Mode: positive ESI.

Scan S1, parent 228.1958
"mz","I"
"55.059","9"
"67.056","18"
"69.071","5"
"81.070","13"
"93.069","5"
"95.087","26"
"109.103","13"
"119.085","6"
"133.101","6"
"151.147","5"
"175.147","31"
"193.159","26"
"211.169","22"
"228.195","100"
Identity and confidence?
Composition C13H26NO2+; not identified further. (p = 1.00). Retention 178 s.

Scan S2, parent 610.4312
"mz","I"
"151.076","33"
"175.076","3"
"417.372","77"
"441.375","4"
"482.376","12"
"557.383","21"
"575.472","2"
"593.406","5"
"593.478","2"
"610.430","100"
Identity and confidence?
Ion C34H60NO8+, likely [M+NH4]+ of C34H56O8; structure open. Class: Prenol lipids. (p = 1.00). Retention 181 s.
Structure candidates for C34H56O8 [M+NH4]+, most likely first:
  Cc1c(OC2OC(C(=O)O)C(O)C(O)C2O)cc2c(c1C)OC(C)(CCCC(C)CCCC(C)CCCC(C)C)CC2 (in silico) (19%)
  something else (81%)

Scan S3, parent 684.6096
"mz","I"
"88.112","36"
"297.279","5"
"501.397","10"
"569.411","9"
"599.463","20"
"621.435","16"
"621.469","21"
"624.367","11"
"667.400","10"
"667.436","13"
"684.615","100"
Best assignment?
Not annotated. Retention 182 s.

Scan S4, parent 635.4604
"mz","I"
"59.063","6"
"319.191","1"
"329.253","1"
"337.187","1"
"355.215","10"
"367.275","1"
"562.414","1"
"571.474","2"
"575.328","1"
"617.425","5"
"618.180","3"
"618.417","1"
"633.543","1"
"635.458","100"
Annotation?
Unknown. Retention 185 s.

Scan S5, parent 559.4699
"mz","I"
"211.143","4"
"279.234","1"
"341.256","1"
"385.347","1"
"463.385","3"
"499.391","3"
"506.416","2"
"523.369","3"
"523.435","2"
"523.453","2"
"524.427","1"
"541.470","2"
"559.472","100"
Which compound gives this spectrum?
Unassigned. Retention 189 s.

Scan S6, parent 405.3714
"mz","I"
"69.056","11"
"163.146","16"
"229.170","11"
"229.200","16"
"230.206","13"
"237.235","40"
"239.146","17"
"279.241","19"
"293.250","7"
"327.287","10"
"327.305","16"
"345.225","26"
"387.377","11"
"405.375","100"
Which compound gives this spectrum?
Unknown. Retention 191 s.

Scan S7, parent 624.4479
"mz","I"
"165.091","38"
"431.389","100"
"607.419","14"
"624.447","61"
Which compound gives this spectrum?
Ion C35H62NO8+, likely [M+NH4]+ of C35H58O8; structure open. (p = 1.00). Retention 192 s.
Structure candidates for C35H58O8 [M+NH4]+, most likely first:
  Cc1c(C)c2c(c(C)c1OC1OC(C(=O)O)C(O)C(O)C1O)CCC(C)(CCCC(C)CCCC(C)CCCC(C)C)O2 (in silico) (23%)
  something else (77%)

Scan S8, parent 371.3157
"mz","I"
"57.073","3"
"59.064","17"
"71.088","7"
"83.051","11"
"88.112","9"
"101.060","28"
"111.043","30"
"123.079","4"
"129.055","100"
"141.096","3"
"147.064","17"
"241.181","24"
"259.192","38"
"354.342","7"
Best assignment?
[M+H]+ of Di(2-ethylhexyl) adipate (C22H42O4); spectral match. C(OC(=O)CCCCC(=O)OCC(CC)CCCC)C(CC)CCCC. Retention 201 s.

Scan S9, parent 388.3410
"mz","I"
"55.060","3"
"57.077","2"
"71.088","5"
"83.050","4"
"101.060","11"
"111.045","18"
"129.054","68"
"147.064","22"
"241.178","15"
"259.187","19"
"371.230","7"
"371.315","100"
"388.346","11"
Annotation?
Composition C22H46NO4+; not identified further. Another ion of the same compound would help confirm this. (p = 0.93). Retention 201 s.

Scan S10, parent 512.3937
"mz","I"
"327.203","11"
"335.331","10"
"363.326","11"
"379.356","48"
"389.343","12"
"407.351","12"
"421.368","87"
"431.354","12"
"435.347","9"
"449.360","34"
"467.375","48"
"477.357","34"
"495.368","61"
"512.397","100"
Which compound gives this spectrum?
Ion C29H54NO6+, likely [M+NH4]+ of C29H50O6; structure open. (p = 0.88). Retention 227 s.

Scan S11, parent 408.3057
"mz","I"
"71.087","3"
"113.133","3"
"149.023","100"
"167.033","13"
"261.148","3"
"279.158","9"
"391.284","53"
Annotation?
Not annotated. Retention 234 s.

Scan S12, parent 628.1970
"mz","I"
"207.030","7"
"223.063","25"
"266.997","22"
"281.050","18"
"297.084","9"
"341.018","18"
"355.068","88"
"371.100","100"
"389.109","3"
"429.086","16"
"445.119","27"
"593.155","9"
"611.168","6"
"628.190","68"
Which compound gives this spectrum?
No annotation. Retention 236 s.

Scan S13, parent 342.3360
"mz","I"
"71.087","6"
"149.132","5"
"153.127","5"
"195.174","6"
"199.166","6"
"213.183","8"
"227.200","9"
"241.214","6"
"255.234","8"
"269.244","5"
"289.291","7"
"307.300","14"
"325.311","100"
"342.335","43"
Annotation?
Composition C21H44NO2+; not identified further. (p = 0.97). Retention 240 s.

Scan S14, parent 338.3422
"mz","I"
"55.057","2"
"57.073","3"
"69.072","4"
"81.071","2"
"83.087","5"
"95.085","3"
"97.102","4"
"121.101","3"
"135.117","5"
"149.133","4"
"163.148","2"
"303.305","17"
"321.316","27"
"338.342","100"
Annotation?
Composition C22H44NO+; not identified further. (p = 1.00). Retention 265 s.

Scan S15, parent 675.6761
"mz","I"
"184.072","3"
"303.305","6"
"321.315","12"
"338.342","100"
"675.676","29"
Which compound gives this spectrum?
Composition C44H87N2O2+; not identified further. (p = 0.98). Retention 267 s.

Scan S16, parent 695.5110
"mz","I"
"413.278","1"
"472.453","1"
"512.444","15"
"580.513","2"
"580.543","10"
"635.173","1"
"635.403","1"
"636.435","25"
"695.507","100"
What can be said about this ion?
[M+Na]+ of SM 32:2;O2, C37H73N2O6P. (p = 0.96). Retention 269 s.

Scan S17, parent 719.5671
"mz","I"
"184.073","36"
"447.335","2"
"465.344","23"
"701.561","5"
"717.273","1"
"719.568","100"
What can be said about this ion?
Ion C39H80N2O7P+, likely [M+H]+ of C39H79N2O7P; structure open. (p = 0.92). Retention 287 s.

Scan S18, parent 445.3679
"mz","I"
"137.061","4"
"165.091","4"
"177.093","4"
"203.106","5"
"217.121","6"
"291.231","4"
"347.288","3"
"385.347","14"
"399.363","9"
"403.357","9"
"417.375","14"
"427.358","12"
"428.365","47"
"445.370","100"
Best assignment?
Composition C29H49O3+; not identified further. (p = 0.97). Retention 293 s.

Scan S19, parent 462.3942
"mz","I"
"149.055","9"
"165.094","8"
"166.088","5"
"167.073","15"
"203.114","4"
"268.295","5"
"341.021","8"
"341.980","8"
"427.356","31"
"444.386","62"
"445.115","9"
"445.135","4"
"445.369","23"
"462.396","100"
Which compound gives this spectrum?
Composition C29H52NO3+; not identified further. Another ion of the same compound would help confirm this. (p = 0.93). Retention 294 s.

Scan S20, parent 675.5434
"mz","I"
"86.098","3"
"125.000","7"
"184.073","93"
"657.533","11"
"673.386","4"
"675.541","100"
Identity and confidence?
Fragments are those of a sphingomyelin. Mass fits SM 32:1;O2, C37H75N2O6P, as [M+H]+. Retention 302 s.

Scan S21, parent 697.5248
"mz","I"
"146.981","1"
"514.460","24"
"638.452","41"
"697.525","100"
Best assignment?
[M+Na]+ of SM 32:1;O2, C37H75N2O6P. (p = 0.96). Retention 302 s.

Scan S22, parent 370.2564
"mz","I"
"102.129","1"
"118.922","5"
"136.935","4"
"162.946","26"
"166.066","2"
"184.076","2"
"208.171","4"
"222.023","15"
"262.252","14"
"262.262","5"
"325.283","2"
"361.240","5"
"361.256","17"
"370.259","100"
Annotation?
Not annotated. Retention 314 s.

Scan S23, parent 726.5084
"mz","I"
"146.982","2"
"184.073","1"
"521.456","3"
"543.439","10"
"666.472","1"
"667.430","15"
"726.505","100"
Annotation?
[M+Na]+ of PC 30:1, C38H74NO8P. (p = 0.98). Retention 319 s.

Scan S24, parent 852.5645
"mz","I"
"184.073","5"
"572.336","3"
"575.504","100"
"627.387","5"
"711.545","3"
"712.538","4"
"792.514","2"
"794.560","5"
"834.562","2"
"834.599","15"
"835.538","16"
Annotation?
Ion C43H83NO13P+, likely [M+NH4]+ of C43H79O13P; structure open. Class: Glycerophospholipids. (p = 0.94). Retention 322 s.

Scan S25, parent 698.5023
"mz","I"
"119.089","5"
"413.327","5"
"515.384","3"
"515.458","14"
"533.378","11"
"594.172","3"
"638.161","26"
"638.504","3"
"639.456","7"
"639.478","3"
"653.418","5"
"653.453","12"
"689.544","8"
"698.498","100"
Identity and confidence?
No annotation. Retention 324 s.

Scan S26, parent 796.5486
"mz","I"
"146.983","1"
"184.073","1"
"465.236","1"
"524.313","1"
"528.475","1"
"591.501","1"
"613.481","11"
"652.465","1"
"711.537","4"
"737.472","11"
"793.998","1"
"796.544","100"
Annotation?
[M+Na]+ of PC 34:2;O, C42H80NO9P. (p = 0.96). Retention 326 s.

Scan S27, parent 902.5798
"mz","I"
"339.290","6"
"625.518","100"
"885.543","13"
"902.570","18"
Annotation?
Ion C47H85NO13P+, likely [M+NH4]+ of C47H81O13P; structure open. (p = 1.00). Retention 327 s.

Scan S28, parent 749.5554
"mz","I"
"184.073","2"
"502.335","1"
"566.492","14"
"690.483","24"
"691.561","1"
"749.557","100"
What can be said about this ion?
Ion C41H79N2NaO6P+, likely [M+Na]+ of C41H79N2O6P; structure open. (p = 0.99). Retention 329 s.

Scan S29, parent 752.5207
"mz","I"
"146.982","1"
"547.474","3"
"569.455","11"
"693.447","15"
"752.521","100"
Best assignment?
Ion C40H76NNaO8P+, likely [M+Na]+ of C40H76NO8P; structure open. (p = 0.98). Retention 334 s.

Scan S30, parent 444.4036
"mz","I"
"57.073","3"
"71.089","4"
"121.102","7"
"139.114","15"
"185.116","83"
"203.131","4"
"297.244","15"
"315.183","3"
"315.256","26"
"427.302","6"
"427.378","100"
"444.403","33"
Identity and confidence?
Composition C26H54NO4+; not identified further. Another ion of the same compound would help confirm this. (p = 0.95). Retention 335 s.

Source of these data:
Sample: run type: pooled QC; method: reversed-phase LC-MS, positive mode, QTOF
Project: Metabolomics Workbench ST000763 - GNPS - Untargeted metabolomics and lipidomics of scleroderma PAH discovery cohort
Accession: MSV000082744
